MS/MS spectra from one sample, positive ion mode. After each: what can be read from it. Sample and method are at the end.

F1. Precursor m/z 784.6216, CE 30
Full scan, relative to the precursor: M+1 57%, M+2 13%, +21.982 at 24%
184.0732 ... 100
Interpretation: Likely formula C45H86NO7P ([M+H]+, ion C45H87NO7P+). RT 14.5 min.
Annotated peaks: 184.0732 C5H15NO4P+

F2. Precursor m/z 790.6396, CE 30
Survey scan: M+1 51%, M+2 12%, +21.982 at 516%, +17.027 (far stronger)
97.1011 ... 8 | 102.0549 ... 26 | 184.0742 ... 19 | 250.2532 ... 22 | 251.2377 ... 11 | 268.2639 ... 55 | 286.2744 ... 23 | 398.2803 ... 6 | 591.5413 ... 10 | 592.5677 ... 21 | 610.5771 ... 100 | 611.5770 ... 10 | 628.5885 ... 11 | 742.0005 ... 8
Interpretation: Likely formula C44H87NO10 ([M+H]+, ion C44H88NO10+). RT 14.6 min.
Annotated peaks: 97.1011 C7H13+ | 102.0549 C4H8NO2+ | 250.2532 C17H32N+ | 268.2639 C17H34NO+ | 286.2744 C17H36NO2+ | 610.5771 C38H76NO4+

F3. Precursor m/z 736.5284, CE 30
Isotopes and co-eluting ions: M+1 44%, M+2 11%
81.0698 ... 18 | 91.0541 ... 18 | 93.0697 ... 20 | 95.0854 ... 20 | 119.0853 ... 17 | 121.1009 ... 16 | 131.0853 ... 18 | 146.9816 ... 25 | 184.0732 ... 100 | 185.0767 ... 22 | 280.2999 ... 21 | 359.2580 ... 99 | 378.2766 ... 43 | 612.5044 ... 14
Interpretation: Composition C42H75NO7P+; not identified further. RT 12.5 min.
Annotated peaks: 81.0698 C6H9+ | 91.0541 C7H7+ | 93.0697 C7H9+ | 95.0854 C7H11+ | 119.0853 C9H11+ | 121.1009 C9H13+ | 131.0853 C10H11+ | 184.0732 C5H15NO4P+ | 280.2999 C19H38N+ | 359.2580 C23H35O3+ | 378.2766 C19H41NO4P+

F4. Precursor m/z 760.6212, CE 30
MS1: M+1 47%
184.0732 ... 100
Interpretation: [M+H]+ of PC O-35:1, C43H86NO7P. RT 15.6 min.
Annotated peaks: 184.0732 C5H15NO4P+

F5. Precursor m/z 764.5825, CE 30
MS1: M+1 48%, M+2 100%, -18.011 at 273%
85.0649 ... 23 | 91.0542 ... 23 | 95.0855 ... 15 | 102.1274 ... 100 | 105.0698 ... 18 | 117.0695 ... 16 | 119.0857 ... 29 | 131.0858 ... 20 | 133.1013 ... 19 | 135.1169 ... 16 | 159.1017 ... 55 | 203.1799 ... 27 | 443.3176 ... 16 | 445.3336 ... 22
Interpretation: Composition C48H78NO6+; not identified further. RT 16.0 min.
Annotated peaks: 85.0649 C5H9O+ | 91.0542 C7H7+ | 95.0855 C7H11+ | 105.0698 C8H9+ | 117.0695 C9H9+ | 119.0857 C9H11+ | 131.0858 C10H11+ | 133.1013 C10H13+ | 135.1169 C10H15+ | 159.1017 C8H15O3+ | 203.1799 C15H23+ | 443.3176 C31H41NO+• | 445.3336 C31H43NO+•

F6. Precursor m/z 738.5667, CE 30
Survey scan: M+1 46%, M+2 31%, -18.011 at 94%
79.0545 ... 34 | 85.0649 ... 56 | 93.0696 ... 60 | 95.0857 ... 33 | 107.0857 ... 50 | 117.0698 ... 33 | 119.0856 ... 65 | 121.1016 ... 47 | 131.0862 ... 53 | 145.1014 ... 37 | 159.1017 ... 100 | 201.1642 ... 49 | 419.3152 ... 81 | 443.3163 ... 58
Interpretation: Composition C46H76NO6+; not identified further. Class: Glycerolipids. RT 15.5 min.
Annotated peaks: 79.0545 C6H7+ | 85.0649 C5H9O+ | 93.0696 C7H9+ | 95.0857 C7H11+ | 107.0857 C8H11+ | 117.0698 C9H9+ | 119.0856 C9H11+ | 121.1016 C9H13+ | 131.0862 C10H11+ | 145.1014 C11H13+ | 159.1017 C8H15O3+ | 201.1642 C15H21+ | 419.3152 C26H43O4+

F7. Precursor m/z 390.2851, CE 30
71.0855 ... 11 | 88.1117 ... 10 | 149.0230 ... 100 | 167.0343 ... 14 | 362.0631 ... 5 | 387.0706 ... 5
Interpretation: Composition C20H40NO6+; not identified further. This ion alone may not settle the call. RT 13.4 min.
Annotated peaks: 71.0855 C5H11+ | 88.1117 C5H14N+ | 149.0230 C8H5O3+ | 167.0343 C8H7O4+

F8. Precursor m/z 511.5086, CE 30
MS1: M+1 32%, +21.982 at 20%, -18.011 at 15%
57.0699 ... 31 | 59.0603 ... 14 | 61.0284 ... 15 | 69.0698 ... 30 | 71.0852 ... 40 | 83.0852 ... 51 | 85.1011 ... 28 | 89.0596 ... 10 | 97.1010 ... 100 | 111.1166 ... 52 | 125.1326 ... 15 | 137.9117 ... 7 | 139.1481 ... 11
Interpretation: Best ion formula, uncertain: C33H67O3+. RT 16.0 min.
Annotated peaks: 57.0699 C4H9+ | 61.0284 C2H5O2+ | 69.0698 C5H9+ | 71.0852 C5H11+ | 83.0852 C6H11+ | 85.1011 C6H13+ | 97.1010 C7H13+ | 111.1166 C8H15+ | 125.1326 C9H17+ | 139.1481 C10H19+

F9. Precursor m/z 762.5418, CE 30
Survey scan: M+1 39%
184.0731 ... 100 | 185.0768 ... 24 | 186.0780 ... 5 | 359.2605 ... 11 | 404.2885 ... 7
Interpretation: Lipid: PC O-36:7 (C44H76NO7P, [M+H]+). Sum composition; the individual chains are not resolved. RT 12.5 min.
Annotated peaks: 184.0731 C5H15NO4P+ | 359.2605 C26H33N+•

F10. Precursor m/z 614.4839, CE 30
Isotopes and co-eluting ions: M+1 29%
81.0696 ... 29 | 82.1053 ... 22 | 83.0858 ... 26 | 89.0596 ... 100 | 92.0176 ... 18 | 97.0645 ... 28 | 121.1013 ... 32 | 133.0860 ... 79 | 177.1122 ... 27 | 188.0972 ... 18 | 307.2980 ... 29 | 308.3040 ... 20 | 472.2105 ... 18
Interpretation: Likely formula C31H64O10 ([M+NH4]+, ion C31H68NO10+). Class: Organooxygen compounds. RT 15.9 min.
Possible structures for C31H64O10 [M+NH4]+ (probability): CCCCCCCCCCCCCOCCOCCOCCOCCOCCOCCOCCOCCOCCO, p=0.46 | something else, p=0.54
Annotated peaks: 81.0696 C6H9+ | 83.0858 C6H11+ | 89.0596 C4H9O2+ | 97.0645 C6H9O+ | 121.1013 C9H13+ | 133.0860 C6H13O3+ | 177.1122 C8H17O4+ | 307.2980 C21H39O+

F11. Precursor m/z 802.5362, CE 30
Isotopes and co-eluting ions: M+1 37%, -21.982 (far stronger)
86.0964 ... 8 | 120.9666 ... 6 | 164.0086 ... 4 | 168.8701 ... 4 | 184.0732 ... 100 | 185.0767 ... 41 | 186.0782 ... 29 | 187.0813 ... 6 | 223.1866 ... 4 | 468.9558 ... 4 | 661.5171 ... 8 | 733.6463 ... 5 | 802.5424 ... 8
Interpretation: Composition C44H78NNaO8P+; not identified further. Class: Glycerophospholipids. This ion alone may not settle the call. RT 12.8 min.
Annotated peaks: 86.0964 C5H12N+ | 164.0086 C2H8NNaO4P+ | 802.5424 C44H78NNaO8P+ (precursor)

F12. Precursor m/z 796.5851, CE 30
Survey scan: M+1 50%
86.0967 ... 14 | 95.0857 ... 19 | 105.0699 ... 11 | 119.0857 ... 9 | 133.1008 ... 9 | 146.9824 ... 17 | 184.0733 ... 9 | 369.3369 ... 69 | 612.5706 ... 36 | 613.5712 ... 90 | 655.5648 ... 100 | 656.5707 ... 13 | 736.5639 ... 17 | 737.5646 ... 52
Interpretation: Composition C45H83NO8P+; not identified further. Class: Glycerophospholipids. RT 16.0 min.
Annotated peaks: 86.0967 C5H12N+ | 95.0857 C7H11+ | 105.0699 C8H9+ | 119.0857 C9H11+ | 133.1008 C10H13+ | 184.0733 C5H15NO4P+ | 612.5706 C41H74NO2+ | 655.5648 C43H75O4+ | 736.5639 C43H79NO6P+

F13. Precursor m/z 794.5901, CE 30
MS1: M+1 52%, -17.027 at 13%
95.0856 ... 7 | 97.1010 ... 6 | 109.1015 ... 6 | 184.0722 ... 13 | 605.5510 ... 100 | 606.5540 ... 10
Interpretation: Likely formula C42H81O10P ([M+NH4]+, ion C42H85NO10P+). RT 13.2 min.
Annotated peaks: 95.0856 C7H11+ | 97.1010 C7H13+ | 109.1015 C8H13+ | 184.0722 C5H15NO4P+ | 605.5510 C39H73O4+

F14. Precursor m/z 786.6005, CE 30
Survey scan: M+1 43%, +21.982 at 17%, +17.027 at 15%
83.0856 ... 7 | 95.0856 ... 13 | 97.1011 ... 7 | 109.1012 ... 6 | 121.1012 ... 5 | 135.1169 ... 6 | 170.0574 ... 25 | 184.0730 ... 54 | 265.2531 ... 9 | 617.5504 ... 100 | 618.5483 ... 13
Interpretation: Level 3: PC 36:2 | C44H84NO8P | [M+H]+. Sum composition; the individual chains are not resolved. RT 15.1 min.
Annotated peaks: 83.0856 C6H11+ | 95.0856 C7H11+ | 97.1011 C7H13+ | 109.1012 C8H13+ | 121.1012 C9H13+ | 135.1169 C10H15+ | 170.0574 C4H13NO4P+ | 184.0730 C5H15NO4P+ | 265.2531 C18H33O+ | 617.5504 C40H73O4+

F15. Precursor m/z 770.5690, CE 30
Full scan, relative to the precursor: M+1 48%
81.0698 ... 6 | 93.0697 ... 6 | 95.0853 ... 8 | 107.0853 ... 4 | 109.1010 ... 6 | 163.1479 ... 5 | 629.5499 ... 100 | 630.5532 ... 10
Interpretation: phosphatidylethanolamine; PE 38:3; C43H80NO8P; [M+H]+. Only the total of carbons and double bonds is known. RT 15.1 min.
Annotated peaks: 81.0698 C6H9+ | 93.0697 C7H9+ | 95.0853 C7H11+ | 107.0853 C8H11+ | 109.1010 C8H13+ | 163.1479 C12H19+ | 629.5499 C41H73O4+

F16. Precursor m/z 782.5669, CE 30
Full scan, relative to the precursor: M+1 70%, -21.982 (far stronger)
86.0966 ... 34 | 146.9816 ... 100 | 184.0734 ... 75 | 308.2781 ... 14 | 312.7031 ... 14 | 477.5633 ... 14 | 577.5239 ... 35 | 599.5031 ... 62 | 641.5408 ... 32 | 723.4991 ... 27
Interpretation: Composition C42H82NNaO8P+; not identified further. RT 12.7 min.
Annotated peaks: 86.0966 C5H12N+ | 146.9816 C2H5NaO4P+ | 599.5031 C39H67O4+

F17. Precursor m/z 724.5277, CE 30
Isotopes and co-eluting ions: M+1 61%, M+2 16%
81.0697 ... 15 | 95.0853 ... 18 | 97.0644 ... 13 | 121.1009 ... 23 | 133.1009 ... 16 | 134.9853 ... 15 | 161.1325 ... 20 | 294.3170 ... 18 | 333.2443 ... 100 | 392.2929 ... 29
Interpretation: Composition C41H75NO7P+; not identified further. RT 12.9 min.
Annotated peaks: 81.0697 C6H9+ | 95.0853 C7H11+ | 97.0644 C6H9O+ | 121.1009 C9H13+ | 133.1009 C10H13+ | 161.1325 C12H17+ | 333.2443 C24H31N+• | 392.2929 C20H43NO4P+

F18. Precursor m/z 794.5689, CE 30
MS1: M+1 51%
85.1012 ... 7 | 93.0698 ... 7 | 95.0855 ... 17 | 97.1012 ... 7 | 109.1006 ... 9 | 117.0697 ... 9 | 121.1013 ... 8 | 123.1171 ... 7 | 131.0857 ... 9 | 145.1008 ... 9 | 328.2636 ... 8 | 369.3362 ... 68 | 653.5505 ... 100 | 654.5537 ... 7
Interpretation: Composition C45H81NO8P+; not identified further. RT 14.9 min.
Annotated peaks: 85.1012 C6H13+ | 93.0698 C7H9+ | 95.0855 C7H11+ | 97.1012 C7H13+ | 109.1006 C8H13+ | 117.0697 C9H9+ | 121.1013 C9H13+ | 123.1171 C9H15+ | 131.0857 C10H11+ | 145.1008 C11H13+ | 328.2636 C22H34NO+ | 369.3362 C23H45O3+ | 653.5505 C43H73O4+

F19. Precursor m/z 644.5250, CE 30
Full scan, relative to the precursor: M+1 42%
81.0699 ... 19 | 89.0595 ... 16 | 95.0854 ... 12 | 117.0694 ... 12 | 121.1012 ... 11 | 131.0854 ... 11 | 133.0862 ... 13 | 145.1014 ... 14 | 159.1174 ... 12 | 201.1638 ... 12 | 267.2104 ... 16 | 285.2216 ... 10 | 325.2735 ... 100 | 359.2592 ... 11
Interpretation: Likely formula C40H66O5 ([M+NH4]+, ion C40H70NO5+). RT 13.7 min.
Annotated peaks: 81.0699 C6H9+ | 95.0854 C7H11+ | 117.0694 C9H9+ | 121.1012 C9H13+ | 131.0854 C10H11+ | 145.1014 C11H13+ | 159.1174 C12H15+ | 201.1638 C15H21+ | 267.2104 C20H27+ | 285.2216 C20H29O+ | 325.2735 C20H37O3+

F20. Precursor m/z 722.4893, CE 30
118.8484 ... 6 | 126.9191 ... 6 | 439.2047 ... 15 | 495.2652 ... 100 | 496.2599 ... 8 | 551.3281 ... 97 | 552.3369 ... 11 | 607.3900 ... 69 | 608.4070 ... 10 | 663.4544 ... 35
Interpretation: Unassigned. RT 14.3 min.

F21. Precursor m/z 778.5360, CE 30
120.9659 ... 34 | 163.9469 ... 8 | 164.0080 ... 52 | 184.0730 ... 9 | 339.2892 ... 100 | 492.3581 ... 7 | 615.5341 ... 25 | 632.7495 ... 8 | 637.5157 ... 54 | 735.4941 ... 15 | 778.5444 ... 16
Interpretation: Composition C42H78NNaO8P+; not identified further. RT 13.6 min.
Annotated peaks: 164.0080 C2H8NNaO4P+ | 339.2892 C21H39O3+ | 615.5341 C40H71O4+ | 735.4941 C40H73NaO8P+

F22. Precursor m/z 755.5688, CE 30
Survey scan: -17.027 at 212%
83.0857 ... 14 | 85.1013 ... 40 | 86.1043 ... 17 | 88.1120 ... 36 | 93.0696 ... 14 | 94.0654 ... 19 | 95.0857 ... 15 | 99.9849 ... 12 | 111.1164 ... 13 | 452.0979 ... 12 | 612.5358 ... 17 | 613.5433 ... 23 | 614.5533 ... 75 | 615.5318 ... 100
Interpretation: Composition C42H80N2O7P+; not identified further. This ion alone may not settle the call. RT 14.2 min.
Annotated peaks: 83.0857 C6H11+ | 85.1013 C6H13+ | 88.1120 C5H14N+ | 93.0696 C7H9+ | 94.0654 C6H8N+ | 95.0857 C7H11+ | 111.1164 C8H15+ | 613.5433 C36H74N2O3P+ | 615.5318 C40H71O4+

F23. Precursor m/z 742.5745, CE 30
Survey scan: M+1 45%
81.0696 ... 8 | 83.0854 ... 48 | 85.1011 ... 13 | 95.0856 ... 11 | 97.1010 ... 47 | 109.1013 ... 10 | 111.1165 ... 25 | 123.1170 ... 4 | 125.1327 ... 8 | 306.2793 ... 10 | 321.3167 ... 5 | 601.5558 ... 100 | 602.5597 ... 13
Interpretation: Best ion formula, uncertain: C42H81NO7P+. RT 15.3 min.
Annotated peaks: 81.0696 C6H9+ | 83.0854 C6H11+ | 85.1011 C6H13+ | 95.0856 C7H11+ | 97.1010 C7H13+ | 109.1013 C8H13+ | 111.1165 C8H15+ | 123.1170 C9H15+ | 125.1327 C9H17+ | 306.2793 C20H36NO+ | 601.5558 C40H73O3+

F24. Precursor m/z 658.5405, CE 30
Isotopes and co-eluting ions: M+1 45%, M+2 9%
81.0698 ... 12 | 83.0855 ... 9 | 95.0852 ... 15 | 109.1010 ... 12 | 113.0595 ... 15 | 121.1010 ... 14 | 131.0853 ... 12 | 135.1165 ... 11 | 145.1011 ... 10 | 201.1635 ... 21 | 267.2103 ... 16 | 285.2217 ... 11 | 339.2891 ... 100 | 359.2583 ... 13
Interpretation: [M+NH4]+ of DG 18:1_20:5, C41H68O5 (rule-based lipid annotation). RT 14.4 min.
Annotated peaks: 81.0698 C6H9+ | 83.0855 C6H11+ | 95.0852 C7H11+ | 109.1010 C8H13+ | 113.0595 C6H9O2+ | 121.1010 C9H13+ | 131.0853 C10H11+ | 135.1165 C10H15+ | 145.1011 C11H13+ | 201.1635 C15H21+ | 267.2103 C20H27+ | 285.2217 C20H29O+ | 339.2891 C21H39O3+ | 359.2583 C23H35O3+

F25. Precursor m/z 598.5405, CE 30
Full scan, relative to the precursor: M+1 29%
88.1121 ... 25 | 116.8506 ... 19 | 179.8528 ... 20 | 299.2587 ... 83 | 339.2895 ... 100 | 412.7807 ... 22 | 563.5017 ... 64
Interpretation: Composition C36H72NO5+; not identified further. RT 16.1 min.
Annotated peaks: 339.2895 C21H39O3+ | 563.5017 C36H67O4+

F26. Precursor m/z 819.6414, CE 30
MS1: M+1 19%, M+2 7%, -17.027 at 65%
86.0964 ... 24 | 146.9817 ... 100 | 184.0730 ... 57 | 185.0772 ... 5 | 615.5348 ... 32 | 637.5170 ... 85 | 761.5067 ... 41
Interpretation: Unknown. RT 13.0 min.

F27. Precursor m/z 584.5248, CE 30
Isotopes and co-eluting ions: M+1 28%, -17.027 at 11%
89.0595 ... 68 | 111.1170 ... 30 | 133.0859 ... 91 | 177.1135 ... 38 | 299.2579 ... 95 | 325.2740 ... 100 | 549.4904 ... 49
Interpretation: Likely formula C35H66O5 ([M+NH4]+, ion C35H70NO5+). RT 15.5 min.
Annotated peaks: 111.1170 C8H15+ | 299.2579 C18H35O3+ | 325.2740 C20H37O3+

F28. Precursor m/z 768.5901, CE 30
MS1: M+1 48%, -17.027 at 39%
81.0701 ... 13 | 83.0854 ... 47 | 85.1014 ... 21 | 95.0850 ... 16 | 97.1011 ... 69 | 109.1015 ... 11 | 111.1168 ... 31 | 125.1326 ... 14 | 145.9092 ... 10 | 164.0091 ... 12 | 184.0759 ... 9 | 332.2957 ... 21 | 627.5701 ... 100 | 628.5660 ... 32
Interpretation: Composition C44H83NO7P+; not identified further. RT 15.7 min.
Annotated peaks: 81.0701 C6H9+ | 83.0854 C6H11+ | 85.1014 C6H13+ | 95.0850 C7H11+ | 97.1011 C7H13+ | 109.1015 C8H13+ | 111.1168 C8H15+ | 125.1326 C9H17+ | 184.0759 C12H10NO+ | 627.5701 C42H75O3+ | 628.5660 C41H74NO3+

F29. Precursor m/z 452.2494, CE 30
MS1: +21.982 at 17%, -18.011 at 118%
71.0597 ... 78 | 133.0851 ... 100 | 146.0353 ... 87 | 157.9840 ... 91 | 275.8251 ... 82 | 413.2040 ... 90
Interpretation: Unassigned. RT 12.5 min.

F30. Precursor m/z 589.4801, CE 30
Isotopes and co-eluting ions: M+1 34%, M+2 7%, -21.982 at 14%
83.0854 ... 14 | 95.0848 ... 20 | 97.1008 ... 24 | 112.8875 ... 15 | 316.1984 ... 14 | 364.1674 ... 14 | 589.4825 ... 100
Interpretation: Best ion formula, uncertain: C35H66NaO5+. RT 15.6 min.
Annotated peaks: 83.0854 C6H11+ | 95.0848 C7H11+ | 97.1008 C7H13+ | 589.4825 C35H66NaO5+ (precursor)

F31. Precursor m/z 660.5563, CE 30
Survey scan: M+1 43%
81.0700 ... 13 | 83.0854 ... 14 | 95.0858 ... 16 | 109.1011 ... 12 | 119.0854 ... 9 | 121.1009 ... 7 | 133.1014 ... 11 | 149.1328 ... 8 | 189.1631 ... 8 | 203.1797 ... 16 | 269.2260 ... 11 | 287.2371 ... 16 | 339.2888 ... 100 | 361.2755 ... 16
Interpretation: Best ion formula, uncertain: C41H74NO5+. RT 15.6 min.
Annotated peaks: 81.0700 C6H9+ | 83.0854 C6H11+ | 95.0858 C7H11+ | 109.1011 C8H13+ | 119.0854 C9H11+ | 121.1009 C9H13+ | 133.1014 C10H13+ | 149.1328 C11H17+ | 189.1631 C14H21+ | 203.1797 C15H23+ | 269.2260 C20H29+ | 287.2371 C20H31O+ | 339.2888 C21H39O3+ | 361.2755 C26H35N+•

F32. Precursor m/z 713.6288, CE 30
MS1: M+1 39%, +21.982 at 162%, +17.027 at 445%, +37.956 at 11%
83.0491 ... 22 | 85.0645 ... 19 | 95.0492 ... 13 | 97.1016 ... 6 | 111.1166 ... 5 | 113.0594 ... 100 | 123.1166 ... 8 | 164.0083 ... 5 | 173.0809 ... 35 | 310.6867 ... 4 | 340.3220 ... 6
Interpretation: Level 4: C43H84O7 | [M+H]+. RT 15.6 min.
Annotated peaks: 83.0491 C5H7O+ | 85.0645 C5H9O+ | 95.0492 C6H7O+ | 97.1016 C7H13+ | 111.1166 C8H15+ | 113.0594 C6H9O2+ | 123.1166 C9H15+ | 173.0809 C8H13O4+

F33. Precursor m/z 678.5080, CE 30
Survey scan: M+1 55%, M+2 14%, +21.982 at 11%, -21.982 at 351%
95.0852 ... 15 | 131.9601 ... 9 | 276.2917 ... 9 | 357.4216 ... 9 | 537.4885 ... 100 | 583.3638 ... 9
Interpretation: Composition C41H69NNaO5+; not identified further. This ion alone may not settle the call. RT 12.5 min.
Annotated peaks: 95.0852 C7H11+

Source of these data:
Organism: Caenorhabditis elegans
Acquired on: Thermo Orbitrap ID-X Tribrid
Study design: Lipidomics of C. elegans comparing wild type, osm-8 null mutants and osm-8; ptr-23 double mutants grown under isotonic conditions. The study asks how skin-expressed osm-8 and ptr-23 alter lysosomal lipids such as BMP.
Time: day 1 adult
Genotype: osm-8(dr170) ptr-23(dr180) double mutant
Method: positive mode lipidomics, C18
Medium: NGM plates with OP50, 51 mM NaCl
Material: whole worms (day 1 adults)
Study: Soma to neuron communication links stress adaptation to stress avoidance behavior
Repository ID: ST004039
